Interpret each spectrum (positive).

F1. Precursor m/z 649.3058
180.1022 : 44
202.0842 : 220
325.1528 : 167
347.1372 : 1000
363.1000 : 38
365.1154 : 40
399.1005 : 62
Unknown. Observed at 4.4 min.

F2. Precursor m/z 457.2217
67.0551 : 106 C5H7+
81.0342 : 154 C5H5O+
95.0498 : 1000 C6H7O+
105.0705 : 99 C8H9+
109.0653 : 163 C7H9O+
119.0863 : 99 C9H11+
133.1014 : 107 C10H13+
145.0651 : 167 C10H9O+
147.0804 : 131 C10H11O+
157.1018 : 109 C12H13+
159.0809 : 141 C11H11O+
171.0805 : 128 C12H11O+
173.0964 : 215 C12H13O+
185.0965 : 218 C13H13O+
187.1118 : 99 C13H15O+
193.1229 : 140 C12H17O2+
197.0963 : 103 C14H13O+
211.1123 : 119 C15H15O+
217.0858 : 110 C13H13O3+
235.1116 : 120 C17H15O+
261.1270 : 94
275.1431 : 217 C20H19O+
303.1381 : 158
317.1536 : 164
321.1490 : 103 C21H21O3+
332.1617 : 212 C19H24O5+•
335.1642 : 190 C22H23O3+
345.1478 : 94
363.1588 : 316
381.1692 : 135
393.2054 : 125
403.1909 : 151 C26H27O4+ loss of 3 H2O
411.2166 : 93 C25H31O5+ loss of CH2O2
421.2010 : 225 C26H29O5+ loss of 2 H2O
439.2113 : 189 C26H31O6+ loss of H2O
457.2173 : 477
Ion formula C26H33O7+; adduct and structure open. Observed at 4.0 min.

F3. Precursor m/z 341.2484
67.0551 : 74 C5H7+
79.0548 : 57 C6H7+
81.0707 : 110 C6H9+
93.0705 : 153 C7H9+
95.0862 : 170 C7H11+
105.0703 : 79 C8H9+
107.0862 : 96 C8H11+
109.1016 : 56 C8H13+
115.0871 : 144
121.1017 : 86 C9H13+
123.1173 : 61 C9H15+
131.0857 : 60 C10H11+
133.1017 : 60 C10H13+
145.1012 : 85 C11H13+
147.1172 : 55 C11H15+
155.0862 : 69 C12H11+
159.1175 : 57 C12H15+
169.1019 : 128 C13H13+
176.1067 : 62
183.1168 : 59 C14H15+
197.1326 : 169 C15H17+
199.1487 : 108 C15H19+
215.1440 : 82 C15H19O+
223.1490 : 130 C17H19+
229.1591 : 57 C16H21O+
235.1483 : 65
263.1795 : 217 C20H23+ loss of C3H10O2
277.1963 : 56 C21H25+ loss of C2H8O2
281.1906 : 61 C20H25O+ loss of C3H8O
295.0952 : 57
305.2269 : 271 C23H29+ loss of 2 H2O
323.1399 : 60
323.2027 : 78
323.2378 : 271 C23H31O+ loss of H2O
323.2711 : 73
341.2480 : 1000 precursor
Best ion formula, uncertain: C23H33O2+. Observed at 4.1 min.

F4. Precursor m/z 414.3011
76.0401 : 632 C2H6NO2+
81.0706 : 201 C6H9+
85.0656 : 77 C5H9O+
93.0706 : 141 C7H9+
95.0862 : 178 C7H11+
105.0705 : 111 C8H9+
107.0861 : 217 C8H11+
109.1018 : 150 C8H13+
119.0859 : 155 C9H11+
121.1016 : 232 C9H13+
131.0859 : 78 C10H11+
133.1015 : 189 C10H13+
135.1171 : 201 C10H15+
145.1015 : 135 C11H13+
147.1170 : 220 C11H15+
149.1328 : 187 C11H17+
158.0814 : 334 C7H12NO3+
159.1171 : 181 C12H15+
161.1328 : 228 C12H17+
163.1120 : 120 C11H15O+
163.1486 : 93 C12H19+
173.1331 : 91 C13H17+
175.1486 : 231 C13H19+
177.1279 : 129 C12H17O+
185.1330 : 91 C14H17+
187.1485 : 106 C14H19+
189.1643 : 170 C14H21+
199.1486 : 92 C15H19+
201.1642 : 371 C15H21+
203.1801 : 81 C15H23+
211.1485 : 93 C16H19+
215.1798 : 342 C16H23+
229.1598 : 82 C16H21O+
321.2581 : 353 C24H33+ loss of C2H7NO3
339.2688 : 492 C24H35O+ loss of C2H5NO2
414.3022 : 1000 precursor
Ion formula C26H40NO3+; adduct and structure open. Observed at 4.3 min.

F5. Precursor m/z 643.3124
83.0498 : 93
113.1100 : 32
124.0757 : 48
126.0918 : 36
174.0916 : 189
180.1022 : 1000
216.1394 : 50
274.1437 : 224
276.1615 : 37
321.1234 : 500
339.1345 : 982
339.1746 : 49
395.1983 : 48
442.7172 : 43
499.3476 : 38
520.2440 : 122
Unassigned. Observed at 4.4 min.

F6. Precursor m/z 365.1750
81.0343 : 69 C5H5O+
81.0707 : 35
95.0134 : 63 C5H3O2+
95.0498 : 170 C6H7O+
95.0862 : 46 C7H11+
107.0862 : 41 C8H11+
111.0447 : 63 C6H7O2+
126.0529 : 39
143.0859 : 305 C11H11+
157.1012 : 132 C12H13+
159.0807 : 462 C11H11O+
161.0962 : 41 C11H13O+
169.1012 : 35
173.0960 : 144 C12H13O+
175.0753 : 105 C11H11O2+
185.0965 : 1000 C13H13O+
195.1175 : 45 C15H15+
197.1338 : 36
199.1120 : 155 C14H15O+
201.0909 : 49 C13H13O2+
209.0957 : 35
209.1325 : 79 C16H17+
211.1126 : 138 C15H15O+
237.1279 : 64 C17H17O+
251.1071 : 78 C17H15O2+
251.1432 : 60 C18H19O+
262.2145 : 42
277.1596 : 46 C20H21O+ loss of C3H4O3
279.1378 : 73 C19H19O2+ loss of C4H6O2
287.1431 : 93 C21H19O+ loss of C2H6O3
301.1595 : 38
305.1538 : 76 C21H21O2+ loss of C2H4O2
307.2722 : 70
319.1692 : 70 C22H23O2+ loss of CH2O2
347.1653 : 267 C23H23O3+ loss of H2O
365.1735 : 172 precursor
Ion formula C23H25O4+; adduct and structure open. Observed at 4.2 min.

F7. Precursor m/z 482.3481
83.0866 : 51 C6H11+
95.0862 : 112 C7H11+
113.0967 : 86 C7H13O+
121.1011 : 78 C9H13+
143.0862 : 101 C11H11+
145.1015 : 210 C11H13+
147.1183 : 54 C11H15+
157.1013 : 62 C12H13+
159.1164 : 67 C12H15+
169.1015 : 232 C13H13+
176.0209 : 49
183.1173 : 157 C14H15+
209.1321 : 69
219.1142 : 55
225.1649 : 163 C17H21+
225.2515 : 59
251.1797 : 154 C19H23+
253.1956 : 69 C19H25+
257.1895 : 75
265.1956 : 56 C20H25+
281.2243 : 56
283.2058 : 143
289.1887 : 63
311.1997 : 75
329.2113 : 282
355.2282 : 69
365.2826 : 285
383.2940 : 76
393.2825 : 72
411.2904 : 1000 C27H39O3+ loss of H9NO3
429.3006 : 448 C27H41O4+ loss of 2 H2O + NH3
447.3112 : 212 C27H43O5+ loss of H2O + NH3
Ion C27H48NO6+, likely [M+NH4]+ of C27H44O6; structure open. Observed at 4.2 min.
Ranked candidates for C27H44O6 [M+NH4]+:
- Ecdysone, CC(C(O)CCC(C)(C)O)C1CCC2(O)C3=CC(=O)C4CC(O)C(O)CC4(C)C3CCC12C (0.15)
- Ponasterone A, CC(C)CCC(O)C(C)(O)C1CCC2(O)C3=CC(=O)C4CC(O)C(O)CC4(C)C3CCC12C (0.08)
- CC(=CCCC(C)C1CCC2C3C(O)CC4CC(O)CC(O)C4(C)C3CC(O)C12C)C(=O)O (0.03)
- something else (0.74)

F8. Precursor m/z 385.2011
81.0342 : 1000 C5H5O+
93.0705 : 167 C7H9+
95.0498 : 267 C6H7O+
105.0704 : 146 C8H9+
119.0859 : 145 C9H11+
123.0444 : 253 C7H7O2+
135.0808 : 143 C9H11O+
157.1014 : 186 C12H13+
159.0806 : 178 C11H11O+
169.1013 : 188 C13H13+
173.0966 : 152 C12H13O+
183.1173 : 306 C14H15+
195.1174 : 183 C15H15+
197.1329 : 383 C15H17+
199.1122 : 284 C14H15O+
207.1176 : 142 C16H15+
215.1071 : 140 C14H15O2+
217.1226 : 185 C14H17O2+
221.1331 : 177 C17H17+
225.1277 : 477 C16H17O+
239.1433 : 284 C17H19O+
243.1383 : 393 C16H19O2+
257.1540 : 316 C17H21O2+
261.1646 : 140 C20H21+
267.1385 : 236 C18H19O2+
279.1381 : 144 C19H19O2+
279.1745 : 147 C20H23O+
285.1481 : 189
303.1579 : 572
307.1695 : 454 C21H23O2+ loss of C2H6O3
321.1852 : 454 C22H25O2+ loss of CH2O2 + H2O
325.1801 : 522 C21H25O3+ loss of C2H4O2
339.1960 : 382 C22H27O3+ loss of CH2O2
349.1803 : 493 C23H25O3+ loss of 2 H2O
367.1906 : 736 C23H27O4+ loss of H2O
385.2008 : 908 precursor
Ion formula C23H29O5+; adduct and structure open. Observed at 4.0 min.

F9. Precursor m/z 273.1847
57.0707 : 64 C4H9+
81.0341 : 37 C5H5O+
81.0706 : 36 C6H9+
93.0704 : 135 C7H9+
97.0655 : 39 C6H9O+
105.0705 : 53 C8H9+
107.0858 : 63 C8H11+
119.0860 : 87 C9H11+
121.0651 : 50 C8H9O+
121.1016 : 67 C9H13+
131.0858 : 36 C10H11+
133.1017 : 50 C10H13+
135.1171 : 71 C10H15+
139.0757 : 181 C8H11O2+
143.0858 : 158 C11H11+
145.1011 : 90 C11H13+
147.1174 : 61 C11H15+
148.0761 : 66
153.0911 : 63 C9H13O2+
157.1015 : 462 C12H13+
159.1170 : 69 C12H15+
165.0909 : 63 C10H13O2+
171.1171 : 679 C13H15+
173.1327 : 33 C13H17+
185.1327 : 222 C14H17+ loss of C4H8O2
189.0908 : 31 C12H13O2+ loss of C6H12
199.1485 : 451 C15H19+ loss of C3H6O2
203.1071 : 152 C13H15O2+ loss of C5H10
213.1286 : 169 C15H17O+ loss of C3H8O
213.1640 : 359 C16H21+ loss of C2H4O2
217.1228 : 104 C14H17O2+ loss of C4H8
227.1798 : 107 C17H23+ loss of CH2O2
231.1382 : 146 C15H19O2+ loss of C3H6
245.1541 : 236 C16H21O2+ loss of C2H4
255.1749 : 48 C18H23O+ loss of H2O
273.1852 : 1000 precursor
Ion formula C18H25O2+; adduct and structure open. Observed at 4.0 min.

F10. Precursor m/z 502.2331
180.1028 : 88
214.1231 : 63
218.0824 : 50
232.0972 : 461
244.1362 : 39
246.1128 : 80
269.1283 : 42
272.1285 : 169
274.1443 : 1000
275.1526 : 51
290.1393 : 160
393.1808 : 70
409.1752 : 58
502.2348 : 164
Unassigned. Observed at 4.4 min.

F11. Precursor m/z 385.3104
81.0706 : 146 C6H9+
83.0862 : 91 C6H11+
93.0705 : 122 C7H9+
95.0861 : 245 C7H11+
105.0704 : 102 C8H9+
107.0860 : 161 C8H11+
109.1017 : 143 C8H13+
111.0809 : 85 C7H11O+
113.0967 : 93 C7H13O+
119.0860 : 125 C9H11+
121.1016 : 146 C9H13+
129.0914 : 205 C7H13O2+
133.1015 : 141 C10H13+
135.1171 : 181 C10H15+
145.1014 : 206 C11H13+
147.1171 : 176 C11H15+
149.1327 : 97 C11H17+
159.1171 : 207 C12H15+
161.1328 : 180 C12H17+
173.1329 : 104 C13H17+
175.1485 : 98 C13H19+
185.1329 : 88 C14H17+
187.1483 : 107 C14H19+
199.1483 : 90 C15H19+
201.1644 : 109 C15H21+
213.1640 : 171 C16H21+
215.1799 : 162 C16H23+
227.1798 : 148 C17H23+
239.1798 : 95 C18H23+
241.1951 : 94 C18H25+
253.1955 : 182 C19H25+
255.2110 : 96 C19H27+
323.2741 : 102 C24H35+ loss of C2H6O2
349.2895 : 171 C26H37+ loss of 2 H2O
367.2998 : 162 C26H39O+ loss of H2O
385.3108 : 1000 precursor
Ion formula C26H41O2+; adduct and structure open. Likely class: Steroids and steroid derivatives. Observed at 4.2 min.

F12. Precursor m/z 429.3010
81.0708 : 367 C6H9+
83.0867 : 219 C6H11+
93.0710 : 325 C7H9+
95.0865 : 521 C7H11+
107.0863 : 364 C8H11+
109.1020 : 258 C8H13+
111.0813 : 186 C7H11O+
119.0860 : 214 C9H11+
121.1023 : 293 C9H13+
131.0861 : 266 C10H11+
133.1021 : 169 C10H13+
135.1171 : 200 C10H15+
143.0860 : 208 C11H11+
145.1019 : 423 C11H13+
147.1170 : 225 C11H15+
157.1022 : 279 C12H13+
159.1175 : 314 C12H15+
161.1336 : 269 C12H17+
169.1015 : 296 C13H13+
171.1177 : 272 C13H15+
177.0553 : 218 C10H9O3+
183.1177 : 167 C14H15+
185.1324 : 183 C14H17+
197.1338 : 421 C15H17+
199.1486 : 224 C15H19+
211.1496 : 269 C16H19+
213.1646 : 305 C16H21+
227.1816 : 207
251.1800 : 1000 C19H23+
253.1967 : 231 C19H25+
269.1915 : 226 C19H25O+
287.2029 : 229
303.1752 : 170
393.2803 : 503 C27H37O2+ loss of 2 H2O
411.2942 : 886
429.3052 : 864 precursor
Ion formula C27H41O4+; adduct and structure open. Observed at 4.1 min.

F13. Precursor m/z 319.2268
57.0708 : 58 C4H9+
81.0706 : 173 C6H9+
93.0705 : 161 C7H9+
95.0862 : 211 C7H11+
105.0702 : 143 C8H9+
107.0861 : 248 C8H11+
109.1017 : 92 C8H13+
119.0859 : 142 C9H11+
121.1016 : 108 C9H13+
131.0858 : 57 C10H11+
133.1013 : 132 C10H13+
135.0813 : 52 C9H11O+
135.1170 : 170 C10H15+
137.0969 : 52 C9H13O+
145.1014 : 232 C11H13+
147.1172 : 88 C11H15+
149.1323 : 65 C11H17+
151.1124 : 71 C10H15O+
159.1171 : 75 C12H15+
161.1327 : 72 C12H17+
163.1120 : 333 C11H15O+
165.0920 : 51 C10H13O2+
173.1336 : 53 C13H17+
175.1119 : 113 C12H15O+
177.1273 : 84 C12H17O+
187.1483 : 61 C14H19+
189.1276 : 80 C13H17O+
193.1222 : 70 C12H17O2+
209.1330 : 58
219.1384 : 67 C14H19O2+
227.1808 : 53 C17H23+ loss of C3H8O3
255.2109 : 66 C19H27+ loss of CH2O2 + H2O
273.2213 : 106 C19H29O+ loss of CH2O2
283.2058 : 293 C20H27O+ loss of 2 H2O
301.2164 : 1000 C20H29O2+ loss of H2O
319.2313 : 189 precursor
Ion formula C20H31O3+; adduct and structure open. Observed at 4.2 min.

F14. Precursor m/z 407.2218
81.0345 : 85 C5H5O+
81.0709 : 156 C6H9+
93.0708 : 100 C7H9+
95.0135 : 132 C5H3O2+
95.0496 : 243 C6H7O+
95.0861 : 111 C7H11+
105.0705 : 93 C8H9+
107.0865 : 130 C8H11+
133.0653 : 99 C9H9O+
133.1019 : 136 C10H13+
143.0854 : 289 C11H11+
145.1016 : 85 C11H13+
157.1017 : 302 C12H13+
159.0813 : 185 C11H11O+
159.1178 : 122 C12H15+
173.0968 : 170 C12H13O+
185.0965 : 445 C13H13O+
199.1130 : 140 C14H15O+
201.1275 : 336 C14H17O+
211.1138 : 105
237.1291 : 95 C17H17O+
245.1543 : 522 C16H21O2+
253.1226 : 557 C17H17O2+
259.1700 : 470 C17H23O2+
279.1392 : 88 C19H19O2+
287.1427 : 280
305.1551 : 200 C21H21O2+
329.1542 : 92 C23H21O2+ loss of C3H10O2
347.1642 : 304 C23H23O3+ loss of C3H8O
353.2477 : 115
361.2159 : 102
365.1748 : 87 C23H25O4+ loss of C3H6
371.2603 : 131
389.2127 : 263 C26H29O3+ loss of H2O
389.2706 : 154
407.2225 : 1000 precursor
Ion formula C26H31O4+; adduct and structure open. Observed at 4.2 min.
Ranked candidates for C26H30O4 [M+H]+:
- CC1(C)C(=O)C=CC2(C)C3=CCC4(C)C(c5ccoc5)CC5OC54C3(C)C(=O)CC12 (0.21)
- CC1(C)C(=O)C=CC2(C)C1=C(O)C(=O)C1(C)C3=CCC(c4ccoc4)C3(C)CCC21 (0.17)
- CC12C=CC(=O)C3(C)C4=CCC5(C)C(=CCC5c5ccoc5)C4(C)C(O)C(OC1)C23 (0.04)
- something else (0.58)

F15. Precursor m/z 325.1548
69.0707 : 51 C5H9+
71.0862 : 32
81.0343 : 60 C5H5O+
92.0501 : 95 C6H6N+
94.0656 : 83 C6H8N+
95.0496 : 37
97.0651 : 35
108.0449 : 62 C6H6NO+
120.0448 : 403 C7H6NO+
146.0592 : 31
148.0395 : 195 C8H6NO2+
149.0475 : 39
160.1123 : 184 C11H14N+
162.0554 : 89 C9H8NO2+
162.1278 : 83 C11H16N+
176.1070 : 80 C11H14NO+
178.1227 : 89 C11H16NO+
188.1072 : 45
190.0504 : 63 C10H8NO3+
190.1228 : 102 C12H16NO+
200.1073 : 67 C13H14NO+
202.0844 : 58
204.1023 : 1000 C12H14NO2+
206.1178 : 67 C12H16NO2+
227.0820 : 185 C13H11N2O2+ loss of C6H10O
232.0971 : 185 C13H14NO3+ loss of C6H7N
307.1428 : 34
325.1540 : 300 precursor
Oxyphenbutazone, C19H20N2O3, [M+H]+, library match (level 2). SMILES CCCCC1C(=O)N(c2ccccc2)N(c2ccc(O)cc2)C1=O. Observed at 4.2 min.

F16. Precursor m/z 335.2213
81.0707 : 108 C6H9+
91.0549 : 89 C7H7+
93.0704 : 177 C7H9+
95.0863 : 147 C7H11+
105.0707 : 133 C8H9+
109.1020 : 158 C8H13+
119.0861 : 182 C9H11+
121.1017 : 157 C9H13+
123.0807 : 100
133.1019 : 102 C10H13+
145.1019 : 107 C11H13+
147.1176 : 148 C11H15+
157.1016 : 161 C12H13+
159.1176 : 145 C12H15+
161.1328 : 145 C12H17+
163.1117 : 90 C11H15O+
171.1169 : 109 C13H15+
173.1325 : 92 C13H17+
183.1178 : 163 C14H15+
187.1490 : 122 C14H19+
189.1275 : 153 C13H17O+
197.1331 : 146
201.1276 : 191 C14H17O+
210.1119 : 101
215.1430 : 151
221.1544 : 89 C14H21O2+
239.1789 : 88
257.1919 : 114
263.1808 : 111
271.2072 : 161 C19H27O+ loss of CH2O2 + H2O
275.2014 : 294 C18H27O2+ loss of C2H4O2
281.1901 : 198 C20H25O+ loss of 3 H2O
289.2162 : 213 C19H29O2+ loss of CH2O2
299.2015 : 682 C20H27O2+ loss of 2 H2O
317.2113 : 335 C20H29O3+ loss of H2O
335.2213 : 1000 precursor
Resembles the [M+H-H2O]+ spectrum of alprostadil (CCCCCC(O)C=CC1C(O)CC(=O)C1CCCCCCC(=O)O, m/z 337.2373); the precursor differs by -H2. Ion formula C20H31O4+. The link is tentative. Observed at 4.3 min.

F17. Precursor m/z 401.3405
67.0551 : 214 C5H7+
69.0708 : 133 C5H9+
81.0706 : 550 C6H9+
83.0865 : 140 C6H11+
85.0657 : 121 C5H9O+
93.0707 : 230 C7H9+
95.0861 : 564 C7H11+
101.0602 : 100 C5H9O2+
105.0707 : 206 C8H9+
107.0861 : 422 C8H11+
109.1015 : 482 C8H13+
115.0761 : 121 C6H11O2+
119.0859 : 296 C9H11+
121.1015 : 434 C9H13+
123.1175 : 143 C9H15+
133.1018 : 242 C10H13+
135.1172 : 367 C10H15+
145.1020 : 203 C11H13+
147.1172 : 383 C11H15+
149.1326 : 278 C11H17+
159.1177 : 236 C12H15+
161.1327 : 411 C12H17+
163.1492 : 240 C12H19+
175.1486 : 312 C13H19+
187.1491 : 113 C14H19+
189.1639 : 302 C14H21+
199.1498 : 114
201.1639 : 309 C15H21+
203.1805 : 223 C15H23+
215.1798 : 411 C16H23+
229.1956 : 148 C17H25+
243.2110 : 148 C18H27+
255.2113 : 117 C19H27+
257.2268 : 159 C19H29+
383.3317 : 313 C27H43O+ loss of H2O
401.3430 : 1000 precursor
Ion formula C27H45O2+; adduct and structure open. Likely class: Steroids and steroid derivatives. Observed at 4.4 min.
Ranked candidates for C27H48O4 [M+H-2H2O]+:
- CC(CCCC(CO)CO)C1CCC2C3C(O)CC4CC(O)CCC4(C)C3CCC12C (0.10)
- something else (0.90)

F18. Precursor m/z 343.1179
194.0455 : 43
255.1019 : 41 C16H15O3+ loss of C3H4O3
268.0733 : 48
283.0969 : 1000 C17H15O4+ loss of C2H4O2
297.1128 : 166 C18H17O4+ loss of CH2O2
315.1233 : 77 C18H19O5+ loss of CO
325.1076 : 181 C19H17O5+ loss of H2O
343.1185 : 329 precursor
Ion formula C19H19O6+; adduct and structure open. Observed at 4.0 min.

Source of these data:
Species: Homo sapiens
MS platform: Q Exactive
Time: visit T2
Method: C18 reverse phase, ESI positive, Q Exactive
Material: feces
Treatment: anti-inflammatory diet
Clinical group: rheumatoid arthritis
Extract: methanol-water (1:1)
Project: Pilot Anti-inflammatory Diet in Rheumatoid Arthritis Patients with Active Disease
Keywords: rheumatoid arthritis, diet
Accession: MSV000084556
